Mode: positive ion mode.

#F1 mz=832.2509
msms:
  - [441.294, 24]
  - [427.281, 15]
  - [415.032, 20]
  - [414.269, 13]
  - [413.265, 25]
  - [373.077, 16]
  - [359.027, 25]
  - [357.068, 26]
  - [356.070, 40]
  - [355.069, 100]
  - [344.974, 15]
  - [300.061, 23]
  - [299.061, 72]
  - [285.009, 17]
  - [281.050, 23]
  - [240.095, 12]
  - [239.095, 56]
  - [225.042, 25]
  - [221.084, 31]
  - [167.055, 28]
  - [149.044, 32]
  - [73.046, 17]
No confident match or formula. Elutes at 669 s.

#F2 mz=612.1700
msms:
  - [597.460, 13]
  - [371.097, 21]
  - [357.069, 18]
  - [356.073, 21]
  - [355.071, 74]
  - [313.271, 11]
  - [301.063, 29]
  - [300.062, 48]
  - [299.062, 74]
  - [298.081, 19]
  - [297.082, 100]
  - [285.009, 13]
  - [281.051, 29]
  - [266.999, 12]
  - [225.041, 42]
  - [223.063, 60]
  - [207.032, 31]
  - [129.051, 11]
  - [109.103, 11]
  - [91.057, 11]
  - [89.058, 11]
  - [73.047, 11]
No annotation. Elutes at 682 s.

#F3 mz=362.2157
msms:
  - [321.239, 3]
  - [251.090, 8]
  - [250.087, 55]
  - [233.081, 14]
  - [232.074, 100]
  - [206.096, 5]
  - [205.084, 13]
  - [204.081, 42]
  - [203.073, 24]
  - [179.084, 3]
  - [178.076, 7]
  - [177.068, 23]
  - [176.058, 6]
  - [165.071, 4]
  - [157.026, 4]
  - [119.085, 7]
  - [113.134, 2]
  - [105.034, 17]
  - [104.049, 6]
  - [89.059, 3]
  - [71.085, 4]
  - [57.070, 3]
[M+H]+ of C24H27NO2: Octocrylene, CCCCC(CC)COC(=O)C(C#N)=C(c1ccccc1)c1ccccc1. Class: Benzene and substituted derivatives. Elutes at 608 s.
Ranked candidates for C24H27NO2 [M+H]+: Octocrylene, CCCCC(CC)COC(=O)C(C#N)=C(c1ccccc1)c1ccccc1, p=94%; none of these, p=6%
Peaks: 250.087: C16H12NO2+; 232.074: C16H10NO+; 206.096: C15H12N+; 204.081: C15H10N+; 203.073: C15H9N+•; 177.068: C14H9+; 119.085: C9H11+; 105.034: C7H5O+; 104.049: C7H6N+

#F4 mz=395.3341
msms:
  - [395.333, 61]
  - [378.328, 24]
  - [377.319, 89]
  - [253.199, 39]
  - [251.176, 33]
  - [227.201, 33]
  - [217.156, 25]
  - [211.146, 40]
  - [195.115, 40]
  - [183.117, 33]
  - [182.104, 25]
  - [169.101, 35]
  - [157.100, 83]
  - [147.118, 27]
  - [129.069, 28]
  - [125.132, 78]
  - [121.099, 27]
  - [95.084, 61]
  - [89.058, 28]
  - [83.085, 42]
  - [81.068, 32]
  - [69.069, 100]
Composition C28H43O+; not identified further. Elutes at 599 s.
Ranked candidates for C28H42O [M+H]+: dehydroergosterol, CC(C)C(C)C=CC(C)C1CCC2C3=CC=C4CC(O)CCC4(C)C3=CCC21C, p=14%; CC(C)=C(C)C=CC(C)C1CCC2C3=CC=C4CCCC(O)C4(C)C3CCC21C, p=8%; Cc1c2c(cc3c1CCC1(C)C3CCC1C(C)C=CC(C)C(C)C)CCC(O)C2, p=8%; none of these, p=70%
Peaks: 395.333: precursor; 378.328: C28H42+•; 377.319: C28H41+ (H2O lost); 195.115: C15H15+; 183.117: C14H15+; 169.101: C13H13+; 157.100: C12H13+; 129.069: C10H9+; 125.132: C9H17+; 83.085: C6H11+; 69.069: C5H9+

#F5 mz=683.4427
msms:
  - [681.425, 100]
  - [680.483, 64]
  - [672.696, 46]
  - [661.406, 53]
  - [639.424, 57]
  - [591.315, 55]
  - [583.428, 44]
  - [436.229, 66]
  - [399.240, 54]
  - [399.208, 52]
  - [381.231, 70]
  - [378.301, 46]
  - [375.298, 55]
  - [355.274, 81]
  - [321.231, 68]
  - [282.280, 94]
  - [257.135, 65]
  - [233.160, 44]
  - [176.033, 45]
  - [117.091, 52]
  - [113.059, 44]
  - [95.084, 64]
Not annotated. Elutes at 617 s.

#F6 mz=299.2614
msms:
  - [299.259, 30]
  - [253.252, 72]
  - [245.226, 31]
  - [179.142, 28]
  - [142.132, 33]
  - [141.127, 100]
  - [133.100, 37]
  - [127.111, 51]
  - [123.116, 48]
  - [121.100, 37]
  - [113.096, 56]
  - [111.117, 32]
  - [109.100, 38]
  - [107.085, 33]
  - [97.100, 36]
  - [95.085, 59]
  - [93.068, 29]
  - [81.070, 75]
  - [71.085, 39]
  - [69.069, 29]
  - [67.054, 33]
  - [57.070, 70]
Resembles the [M+H-H2O]+ spectrum of 8-hydroxy-8-(3-octyloxiran-2-yl)octanoic acid (CCCCCCCCC1OC1C(O)CCCCCCC(=O)O, m/z 297.2424); the precursor differs by +H2. That gives C18H35O3+. Likely change: two more hydrogens (a reduced form). The formula is firmer than the structure. Elutes at 586 s.
Peaks: 299.259: precursor; 253.252: C17H33O+ (CH2O2 lost); 245.226: C18H29+ (3 H2O lost); 141.127: C9H17O+; 133.100: C10H13+; 127.111: C8H15O+; 123.116: C9H15+; 121.100: C9H13+; 113.096: C7H13O+; 111.117: C8H15+; 109.100: C8H13+; 107.085: C8H11+; 97.100: C7H13+; 95.085: C7H11+; 81.070: C6H9+; 71.085: C5H11+; 69.069: C5H9+; 67.054: C5H7+; 57.070: C4H9+

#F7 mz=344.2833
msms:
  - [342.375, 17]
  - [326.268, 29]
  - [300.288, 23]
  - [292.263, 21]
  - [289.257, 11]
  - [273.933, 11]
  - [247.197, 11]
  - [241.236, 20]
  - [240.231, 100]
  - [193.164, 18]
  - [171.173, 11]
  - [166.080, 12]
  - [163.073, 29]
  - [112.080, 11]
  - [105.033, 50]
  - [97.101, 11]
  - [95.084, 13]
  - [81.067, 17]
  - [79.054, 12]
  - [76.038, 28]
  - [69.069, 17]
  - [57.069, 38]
Composition C19H38NO4+; not identified further. Elutes at 582 s.
Peaks: 326.268: C19H36NO3+ (H2O lost); 300.288: C18H38NO2+ (CO2 lost); 240.231: C15H30NO+; 105.033: C7H5O+; 97.101: C7H13+; 95.084: C7H11+; 79.054: C6H7+; 76.038: C2H6NO2+; 69.069: C5H9+; 57.069: C4H9+

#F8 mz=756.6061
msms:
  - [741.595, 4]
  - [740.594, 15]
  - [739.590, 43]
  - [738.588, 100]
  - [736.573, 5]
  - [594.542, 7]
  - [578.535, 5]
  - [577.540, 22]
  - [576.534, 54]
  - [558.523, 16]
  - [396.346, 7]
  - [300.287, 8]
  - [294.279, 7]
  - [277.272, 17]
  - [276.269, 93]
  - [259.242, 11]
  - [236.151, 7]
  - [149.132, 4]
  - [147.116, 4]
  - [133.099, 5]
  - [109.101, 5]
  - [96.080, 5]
Ion C43H82NO9+, likely [M+H]+ of C43H81NO9; structure open. Class: Sphingolipids. Elutes at 601 s.
Peaks: 738.588: C43H80NO8+ (H2O lost); 594.542: C37H72NO4+; 576.534: C37H70NO3+; 558.523: C37H68NO2+; 396.346: C24H46NO3+; 294.279: C19H36NO+; 276.269: C19H34N+; 259.242: C19H31+; 149.132: C11H17+; 109.101: C8H13+; 96.080: C6H10N+

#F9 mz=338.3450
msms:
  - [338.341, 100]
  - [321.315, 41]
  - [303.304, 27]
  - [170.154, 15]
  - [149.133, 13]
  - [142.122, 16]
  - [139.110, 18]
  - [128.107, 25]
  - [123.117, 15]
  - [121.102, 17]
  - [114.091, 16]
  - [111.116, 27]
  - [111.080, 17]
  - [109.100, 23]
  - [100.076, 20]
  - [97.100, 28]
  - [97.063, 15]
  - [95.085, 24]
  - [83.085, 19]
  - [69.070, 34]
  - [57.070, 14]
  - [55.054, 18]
Ion C22H44NO+, likely [M+H]+ of C22H43NO; structure open. Class: Fatty Acyls. Elutes at 637 s.
Peaks: 338.341: precursor; 321.315: C22H41O+ (NH3 lost); 303.304: C22H39+ (H2O + NH3 lost); 170.154: C10H20NO+; 149.133: C11H17+; 142.122: C8H16NO+; 139.110: C9H15O+; 128.107: C7H14NO+; 123.117: C9H15+; 121.102: C9H13+; 114.091: C6H12NO+; 111.116: C8H15+; 111.080: C7H11O+; 109.100: C8H13+; 100.076: C5H10NO+; 97.100: C7H13+; 95.085: C7H11+; 83.085: C6H11+; 69.070: C5H9+; 57.070: C4H9+; 55.054: C4H7+

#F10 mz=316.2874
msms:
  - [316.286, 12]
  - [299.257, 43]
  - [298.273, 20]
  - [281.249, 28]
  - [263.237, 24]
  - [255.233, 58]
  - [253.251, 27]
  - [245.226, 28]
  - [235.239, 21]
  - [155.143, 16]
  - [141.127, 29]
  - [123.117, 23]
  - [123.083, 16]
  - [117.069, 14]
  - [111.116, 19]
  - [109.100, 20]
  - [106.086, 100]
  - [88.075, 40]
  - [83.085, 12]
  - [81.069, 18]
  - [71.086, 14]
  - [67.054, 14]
Composition C18H38NO3+; not identified further. Class: Fatty Acyls. Elutes at 589 s.
Ranked candidates for C18H37NO3 [M+H]+: N,N-bis(2-hydroxyethyl)tetradecanamide, CCCCCCCCCCCCCC(=O)N(CCO)CCO, p=21%; none of these, p=79%
Peaks: 316.286: precursor; 299.257: C18H35O3+ (NH3 lost); 298.273: C18H36NO2+ (H2O lost); 263.237: C18H31O+ (2 H2O + NH3 lost); 255.233: C16H31O2+ (C2H7NO lost); 253.251: C17H33O+ (CH5NO2 lost); 245.226: C18H29+ (H9NO3 lost); 155.143: C10H19O+; 141.127: C9H17O+; 123.117: C9H15+; 117.069: C9H9+; 111.116: C8H15+; 109.100: C8H13+; 106.086: C4H12NO2+; 88.075: C4H10NO+; 83.085: C6H11+; 81.069: C6H9+; 71.086: C5H11+; 67.054: C5H7+

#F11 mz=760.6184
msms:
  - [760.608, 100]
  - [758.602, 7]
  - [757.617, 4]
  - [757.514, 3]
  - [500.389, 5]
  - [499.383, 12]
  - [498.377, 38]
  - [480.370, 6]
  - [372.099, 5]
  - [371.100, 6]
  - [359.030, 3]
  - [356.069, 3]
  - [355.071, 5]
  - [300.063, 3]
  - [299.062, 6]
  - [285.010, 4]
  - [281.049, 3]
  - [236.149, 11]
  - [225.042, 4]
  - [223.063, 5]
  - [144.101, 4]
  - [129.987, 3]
Lipid: DGTS 36:4 (C46H81NO7, [M+H]+). Sum composition; the individual chains are not resolved. Elutes at 720 s.
Peaks: 760.608: precursor; 498.377: C28H52NO6+; 480.370: C28H50NO5+; 236.149: C10H22NO5+; 225.042: C13H7NO3+•; 223.063: C14H9NO2+•; 144.101: C7H14NO2+

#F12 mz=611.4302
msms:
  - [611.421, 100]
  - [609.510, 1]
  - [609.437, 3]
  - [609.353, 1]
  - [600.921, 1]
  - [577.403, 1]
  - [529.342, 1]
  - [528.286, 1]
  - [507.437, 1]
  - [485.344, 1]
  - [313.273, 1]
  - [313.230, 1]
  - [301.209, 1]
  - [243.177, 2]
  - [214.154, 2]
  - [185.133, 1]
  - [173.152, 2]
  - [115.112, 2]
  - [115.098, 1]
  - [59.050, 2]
Not annotated. Elutes at 712 s.

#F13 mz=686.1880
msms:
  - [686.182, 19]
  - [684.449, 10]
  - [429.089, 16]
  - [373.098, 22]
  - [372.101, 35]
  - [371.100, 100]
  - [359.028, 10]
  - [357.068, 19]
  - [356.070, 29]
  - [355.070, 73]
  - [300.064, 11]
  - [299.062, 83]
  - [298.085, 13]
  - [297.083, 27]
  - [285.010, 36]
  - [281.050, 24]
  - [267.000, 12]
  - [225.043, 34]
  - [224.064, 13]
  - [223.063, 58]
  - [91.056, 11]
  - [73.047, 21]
Unassigned. Elutes at 702 s.

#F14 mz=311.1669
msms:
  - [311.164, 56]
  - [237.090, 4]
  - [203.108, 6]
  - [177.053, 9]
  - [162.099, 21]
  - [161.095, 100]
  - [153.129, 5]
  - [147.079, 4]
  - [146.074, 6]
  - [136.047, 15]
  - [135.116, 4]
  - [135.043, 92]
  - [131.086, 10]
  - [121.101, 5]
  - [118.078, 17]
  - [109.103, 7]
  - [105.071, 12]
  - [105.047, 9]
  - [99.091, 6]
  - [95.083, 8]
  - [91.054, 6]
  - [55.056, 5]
[M+H]+ of C20H22O3: Avobenzone, COc1ccc(C(=O)CC(=O)c2ccc(C(C)(C)C)cc2)cc1. Class: Linear 1,3-diarylpropanoids. Elutes at 613 s.
Ranked candidates for C20H22O3 [M+H]+: Avobenzone, COc1ccc(C(=O)CC(=O)c2ccc(C(C)(C)C)cc2)cc1, p=92%; none of these, p=8%
Peaks: 311.164: precursor; 237.090: C16H13O2+ (C4H10O lost); 177.053: C10H9O3+; 161.095: C11H13O+; 135.116: C10H15+; 135.043: C8H7O2+ methylenedioxybenzyl or methoxybenzoyl; 131.086: C10H11+; 121.101: C9H13+; 118.078: C9H10+•; 91.054: C7H7+

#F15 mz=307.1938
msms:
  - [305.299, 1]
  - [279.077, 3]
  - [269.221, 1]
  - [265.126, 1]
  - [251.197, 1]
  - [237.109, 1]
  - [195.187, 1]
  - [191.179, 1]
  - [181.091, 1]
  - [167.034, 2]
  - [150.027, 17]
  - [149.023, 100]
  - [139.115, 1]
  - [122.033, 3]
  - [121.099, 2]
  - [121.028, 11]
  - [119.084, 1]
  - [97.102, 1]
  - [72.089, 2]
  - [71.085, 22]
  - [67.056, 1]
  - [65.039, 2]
Ion C18H27O4+, likely [M+H]+ of C18H26O4; structure open. Class: Benzene and substituted derivatives. Elutes at 589 s.
Ranked candidates for C18H26O4 [M+H]+: Dipentyl phthalate, CCCCCOC(=O)c1ccccc1C(=O)OCCCCC, p=29%; none of these, p=71%
Peaks: 149.023: C8H5O3+; 121.028: C7H5O2+; 71.085: C5H11+

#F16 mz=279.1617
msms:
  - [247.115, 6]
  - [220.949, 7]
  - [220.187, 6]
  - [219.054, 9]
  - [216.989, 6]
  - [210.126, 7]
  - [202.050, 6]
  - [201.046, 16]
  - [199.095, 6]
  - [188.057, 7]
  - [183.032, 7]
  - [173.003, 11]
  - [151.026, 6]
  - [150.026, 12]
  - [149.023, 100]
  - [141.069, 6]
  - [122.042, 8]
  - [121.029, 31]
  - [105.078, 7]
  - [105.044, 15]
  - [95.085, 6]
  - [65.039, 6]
Ion C16H23O4+, likely [M+H]+ of C16H22O4; structure open. Class: Benzene and substituted derivatives. Elutes at 666 s.
Ranked candidates for C16H22O4 [M+H]+: Octyl hydrogen phthalate, CCCCCCCCOC(=O)c1ccccc1C(=O)O, p=30%; Dibutyl phthalate, CCCCOC(=O)c1ccccc1C(=O)OCCCC, p=7%; Diisobutyl phthalate, CC(C)COC(=O)c1ccccc1C(=O)OCC(C)C, p=5%; Butyl isobutyl phthalate, CCCCOC(=O)c1ccccc1C(=O)OCC(C)C, p=4%; none of these, p=54%
Peaks: 199.095: C10H15O4+ (C6H8 lost); 149.023: C8H5O3+; 141.069: C11H9+; 121.029: C7H5O2+; 95.085: C7H11+; 65.039: C5H5+

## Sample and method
Instrument: Xevo G2 Q-Tof
Run type: medium control
Data set: Stachybotrys at
MassIVE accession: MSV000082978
